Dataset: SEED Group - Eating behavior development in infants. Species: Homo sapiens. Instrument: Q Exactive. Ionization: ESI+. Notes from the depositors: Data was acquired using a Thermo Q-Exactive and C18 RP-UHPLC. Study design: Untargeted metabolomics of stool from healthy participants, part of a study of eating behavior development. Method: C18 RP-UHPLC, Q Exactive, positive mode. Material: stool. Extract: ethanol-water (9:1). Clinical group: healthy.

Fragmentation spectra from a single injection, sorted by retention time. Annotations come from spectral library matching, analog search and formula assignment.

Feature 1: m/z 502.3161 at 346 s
major [> 33 %]:
85.029 [C4H5O2+] 502.316 [precursor]
moderate [8–33 %]:
60.081 [C3H10N+] 67.055 [C5H7+] 79.054 [C6H7+] 81.070 [C6H9+] 91.054 [C7H7+] 93.070 [C7H9+] 95.085 [C7H11+] 109.028 [C6H5O2+] 119.086 [C9H11+] 131.086 [C10H11+] 151.076 [C9H11O2+] 433.194
Result: The ion is C29H44NO6+. Likely class: Fatty Acyls.

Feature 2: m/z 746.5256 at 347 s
major [> 33 %]:
59.050 [C3H7O+] 131.070 [C6H11O3+]
moderate [8–33 %]:
103.075 [C5H11O2+] 117.091 [C6H13O2+]
minor [≤ 8 %]:
57.034 89.060 175.133 189.112 [C9H17O4+] 447.348
Result: C36H76NO14+; most likely C36H72O14 as [M+NH4]+. No structure assigned. Likely class: Organooxygen compounds.
Possible structures for C36H72O14 [M+NH4]+ (probability): CC(O)COC(C)COC(C)COC(C)COC(C)COC(C)COC(C)COC(C)COC(C)COC(C)COC(C)COCCC(=O)O, p=0.16; something else, p=0.84

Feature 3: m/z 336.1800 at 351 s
major [> 33 %]:
180.066 [C9H10NO3+ loss of C9H16O2] 336.180 [precursor]
moderate [8–33 %]:
71.049 [C4H7O+] 81.070 [C6H9+] 95.085 [C7H11+] 109.101 [C8H13+] 290.175 [C17H24NO3+ loss of CH2O2] 318.170 [C18H24NO4+ loss of H2O]
minor [≤ 8 %]:
57.070 [C4H9+] 67.055 [C5H7+] 98.975 116.986 277.177 300.158
Result: The ion is C18H26NO5+.

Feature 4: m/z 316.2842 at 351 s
major [> 33 %]:
60.045 [C2H6NO+] 256.263 [C16H34NO+ loss of C2H4O2] 316.285 [precursor]
minor [≤ 8 %]:
62.060 [C2H8NO+] 69.070 [C5H9+] 81.070 [C6H9+] 83.086 95.086 [C7H11+] 97.101 109.101 [C8H13+] 123.117 257.267 280.263 [C18H34NO+ loss of 2 H2O] 298.273 [C18H36NO2+ loss of H2O]
Result: C18H38NO3+; most likely C18H37NO3 as [M+H]+. No structure assigned.

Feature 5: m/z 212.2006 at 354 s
major [> 33 %]:
69.070 [C5H9+ loss of C8H17NO] 81.070 [C6H9+ loss of C7H17NO] 83.086 [C6H11+ loss of C7H15NO] 95.085 [C7H11+ loss of C6H15NO] 97.101 [C7H13+ loss of C6H13NO] 109.101 [C8H13+ loss of C5H13NO] 121.101 177.164 [C13H21+ loss of H2O + NH3] 195.174 [C13H23O+ loss of NH3] 212.201 [precursor]
moderate [8–33 %]:
55.055 [C4H7+ loss of C9H19NO] 57.070 [C4H9+ loss of C9H17NO] 100.076 [C5H10NO+ loss of C8H16] 135.117 [C10H15+ loss of C3H11NO]
Result: The ion is C13H26NO+.

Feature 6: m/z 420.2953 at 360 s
major [> 33 %]:
129.091 [C7H13O2+]
moderate [8–33 %]:
83.086 [C6H11+] 111.080 [C7H11O+]
minor [≤ 8 %]:
55.055 69.070 73.065 130.094 147.101
Result: Ion formula probably C21H42NO7+.

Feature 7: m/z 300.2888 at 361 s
major [> 33 %]:
300.289 [precursor]
moderate [8–33 %]:
58.066 [C3H8N+] 104.071 [C4H10NO2+ loss of C14H28]
minor [≤ 8 %]:
57.070 [C4H9+] 71.086 [C5H11+] 85.101 [C6H13+] 102.055
Result: The ion is C18H38NO2+.
Possible structures (probability): laurcetium, CCCCCCCCCCCC[N+](C)(C)CC(=O)OCC as [M]+, p=0.06; carboxymethyl-dimethyl-tetradecylazanium, CCCCCCCCCCCCCC[N+](C)(C)CC(=O)O as [M+H]+, p=0.04; something else, p=0.90

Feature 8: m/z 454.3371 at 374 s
major [> 33 %]:
89.060 [C4H9O2+] 103.039 [C4H7O3+]
moderate [8–33 %]:
57.070 [C4H9+] 59.050 [C3H7O+] 71.086 [C5H11+] 85.101 [C6H13+] 87.044 [C4H7O2+] 103.075 [C5H11O2+] 131.070 [C6H11O3+] 133.086 175.096 [C8H15O4+] 177.112 [C8H17O4+] 251.149 [C11H23O6+] 297.154 [C12H25O8+ loss of C10H23N]
Result: C22H48NO8+; most likely C22H44O8 as [M+NH4]+. No structure assigned.
Possible structures for C22H44O8 [M+NH4]+ (probability): CCCCCCCCCCOCCOCCOCCOCCOCCOCC(=O)O, p=0.10; CCCCCCCCCCOC(=O)COCCOCCOCCOCCOCCO (in silico), p=0.03; something else, p=0.87

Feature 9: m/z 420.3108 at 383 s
major [> 33 %]:
85.028 [C4H5O2+] 420.311 [precursor]
moderate [8–33 %]:
60.081 [C3H10N+] 81.070 [C6H9+] 95.085 [C7H11+] 415.183
minor [≤ 8 %]:
67.055 [C5H7+] 93.070 [C7H9+] 107.086 [C8H11+] 109.101 [C8H13+] 119.085 [C9H11+] 121.101 [C9H13+] 133.101 135.117 [C10H15+]
Result: Lipid: CAR 18:4 (C25H41NO4, [M+H]+). The chain is known only by its carbons and double bonds.

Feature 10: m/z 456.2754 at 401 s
major [> 33 %]:
456.277 [precursor]
moderate [8–33 %]:
173.024 [C5H10NaO3S+] 218.046 [C6H13NNaO4S+]
minor [≤ 8 %]:
57.070 [C4H9+] 59.050 [C3H7O+] 71.086 [C5H11+] 85.101 [C6H13+] 87.044 [C4H7O2+] 89.060 103.039 [C4H7O3+] 121.065 [C8H9O+] 172.040 [C5H11NNaO2S+] 201.019 348.251 [C19H35NNaO3+ loss of C3H8O2S]
Result: C22H43NNaO5S+; most likely C22H43NO5S as [M+Na]+. No structure assigned. Likely class: Carboxylic acids and derivatives.
Possible structures for C22H43NO5S [M+Na]+ (probability): CCCCCCCCCCCCCCCC(=O)NC(CSCC(O)CO)C(=O)O, p=0.28; something else, p=0.72

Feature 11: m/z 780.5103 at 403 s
major [> 33 %]:
87.044 [C4H7O2+] 103.039 [C4H7O3+]
moderate [8–33 %]:
57.070 [C4H9+] 71.086 [C5H11+] 85.101 [C6H13+] 89.060 [C4H9O2+] 121.065 [C8H9O+] 131.070 [C6H11O3+] 133.086 147.065 [C6H11O4+] 247.206 [C17H27O+] 291.231 [C19H31O2+]
minor [≤ 8 %]:
147.081 [C10H11O+] 175.097 [C8H15O4+]
Result: C39H74NO14+; most likely C39H70O14 as [M+NH4]+. No structure assigned. Likely class: Phenol ethers.
Possible structures for C39H70O14 [M+NH4]+ (probability): CCCCCCCCCc1ccc(OCCOCCOCCOCCOCCOCCOCCOCCOCCOCCOCCOCC(=O)O)cc1, p=0.43; CCC(C)CCC(CC)c1ccc(OCCOCCOCCOCCOCCOCCOCCOCCOCCOCCOCCOCC(=O)O)cc1, p=0.06; something else, p=0.51

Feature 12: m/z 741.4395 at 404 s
major [> 33 %]:
741.440 [precursor]
moderate [8–33 %]:
87.044 [C4H7O2+] 89.060 [C4H9O2+] 133.086 683.434
minor [≤ 8 %]:
71.086 [C5H11+] 85.101 [C6H13+] 111.042 [C4H8NaO2+] 141.016 [C4H6NaO4+] 155.068 [C6H12NaO3+] 177.113 [C8H17O4+] 199.094 [C8H16NaO4+] 213.073 [C8H14NaO5+] 271.151 [C12H24NaO5+]
Result: C37H66NaO13+; most likely C37H66O13 as [M+Na]+. No structure assigned.
Possible structures for C37H66O13 [M+Na]+ (probability): CCCCCCCCCc1ccc(OCCOCCOCCOCCOCCOCCOCCOCCOCCOCCOCC(=O)O)cc1, p=0.44; CCC(C)CCC(CC)c1ccc(OCCOCCOCCOCCOCCOCCOCCOCCOCCOCCOCC(=O)O)cc1, p=0.05; something else, p=0.51

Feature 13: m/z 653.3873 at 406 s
major [> 33 %]:
653.388 [precursor]
moderate [8–33 %]:
87.044 [C4H7O2+] 89.060 [C4H9O2+] 133.086 595.382
minor [≤ 8 %]:
57.070 [C4H9+] 71.086 [C5H11+] 73.029 [C3H5O2+] 81.070 [C6H9+] 85.101 [C6H13+] 93.070 [C7H9+] 111.042 [C4H8NaO2+] 121.065 [C8H9O+] 177.113 [C8H17O4+]
Result: C33H58NaO11+; most likely C33H58O11 as [M+Na]+. No structure assigned. Likely class: Benzene and substituted derivatives.

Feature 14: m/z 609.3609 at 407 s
major [> 33 %]:
609.361 [precursor]
moderate [8–33 %]:
89.060 [C4H9O2+] 551.356
minor [≤ 8 %]:
57.070 [C4H9+] 71.086 [C5H11+] 73.029 [C3H5O2+] 80.055 85.101 [C6H13+] 87.044 [C4H7O2+] 111.041 [C4H8NaO2+] 121.065 [C8H9O+] 133.086 177.113 [C8H17O4+] 185.042 [C6H10NaO5+]
Result: C31H54NaO10+; most likely C31H54O10 as [M+Na]+. No structure assigned. Likely class: Benzene and substituted derivatives.
Possible structures for C31H54O10 [M+Na]+ (probability): CCCCCCCCCc1ccc(OCCOCCOCCOCCOCCOCCOCCOCC(=O)O)cc1, p=0.26; something else, p=0.74

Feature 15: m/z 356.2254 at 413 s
major [> 33 %]:
67.055 [C5H7+] 69.070 [C5H9+] 81.070 [C6H9+] 83.086 [C6H11+] 95.086 [C7H11+] 109.101 [C8H13+] 121.101 [C9H13+] 235.206 [C16H27O+ loss of C3H7NO2S] 356.226 [precursor]
moderate [8–33 %]:
93.070 [C7H9+] 107.086 [C8H11+] 114.092 [C6H12NO+] 123.117 [C9H15+] 217.195 [C16H25+ loss of C3H9NO3S]
Result: The ion is C19H34NO3S+.

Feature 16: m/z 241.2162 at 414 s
major [> 33 %]:
57.070 [C4H9+ loss of C11H20O2] 69.070 [C5H9+ loss of C10H20O2] 71.086 [C5H11+ loss of C10H18O2] 83.086 [C6H11+ loss of C9H18O2] 97.101 [C7H13+ loss of C8H16O2] 135.117 167.143 [C11H19O+ loss of C4H10O] 223.206 [C15H27O+ loss of H2O]
moderate [8–33 %]:
81.070 [C6H9+ loss of C9H20O2] 95.086 [C7H11+ loss of C8H18O2] 109.101 [C8H13+ loss of C7H16O2] 111.117 [C8H15+ loss of C7H14O2] 200.201 205.195 [C15H25+ loss of 2 H2O]
Result: Level 3: related to the [M+H-H2O]+ ion of 16-hydroxypalmitic acid, O=C(O)CCCCCCCCCCCCCCCO, with -CH2 (-14.0157 Da). Ion formula C15H29O2+. The scaffold is a hypothesis.

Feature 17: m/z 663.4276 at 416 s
major [> 33 %]:
71.086 [C5H11+] 87.044 [C4H7O2+] 89.060 [C4H9O2+] 103.039 [C4H7O3+] 133.086 663.433 [precursor]
moderate [8–33 %]:
57.070 [C4H9+] 73.029 [C3H5O2+] 81.070 [C6H9+] 85.101 [C6H13+] 121.065 [C8H9O+] 131.070 [C6H11O3+] 177.112 [C8H17O4+] 605.424
Result: C32H64NaO12+; most likely C32H64O12 as [M+Na]+. No structure assigned. Likely class: Carboxylic acids and derivatives. This ion alone may not settle the call.

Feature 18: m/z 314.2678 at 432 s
major [> 33 %]:
76.040 [C2H6NO2+] 149.060
moderate [8–33 %]:
57.070 [C4H9+] 69.070 [C5H9+] 71.086 [C5H11+] 81.070 [C6H9+] 83.086 [C6H11+] 85.101 [C6H13+] 95.086 [C7H11+] 97.101 [C7H13+] 105.034 109.101 [C8H13+] 293.166
minor [≤ 8 %]:
123.117 [C9H15+ loss of C9H21NO3]
Result: Tentative: N-palmitoylglycine (C18H35NO3, [M+H]+), CCCCCCCCCCCCCCCC(=O)NCC(=O)O, or a close isomer. Chain isomers are possible. Class: Organic acids and derivatives > Carboxylic acids and derivatives.

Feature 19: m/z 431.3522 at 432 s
major [> 33 %]:
151.076 [C9H11O2+]
moderate [8–33 %]:
89.060 191.107 [C12H15O2+] 221.118 [C13H17O3+] 431.353 [precursor]
minor [≤ 8 %]:
69.070 [C5H9+] 83.086 [C6H11+] 95.086 [C7H11+] 109.101 [C8H13+] 133.086 177.091 [C11H13O2+] 203.107 [C13H15O2+] 205.122 [C13H17O2+] 217.123 [C14H17O2+]
Result: The ion is C28H47O3+. Likely class: Prenol lipids.

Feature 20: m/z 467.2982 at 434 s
major [> 33 %]:
467.299 [precursor]
moderate [8–33 %]:
227.201 [C14H27O2+] 347.256 [C20H36NaO3+ loss of C4H8O4] 407.278
minor [≤ 8 %]:
67.055 [C5H7+] 71.049 [C4H7O+] 81.070 [C6H9+] 95.086 [C7H11+] 109.101 [C8H13+] 121.101 [C9H13+] 135.117 [C10H15+] 228.203 291.192 [C16H28NaO3+ loss of C8H16O4] 351.215 [C18H32NaO5+ loss of C6H12O2]
Result: C24H44NaO7+; most likely C24H44O7 as [M+Na]+. No structure assigned.
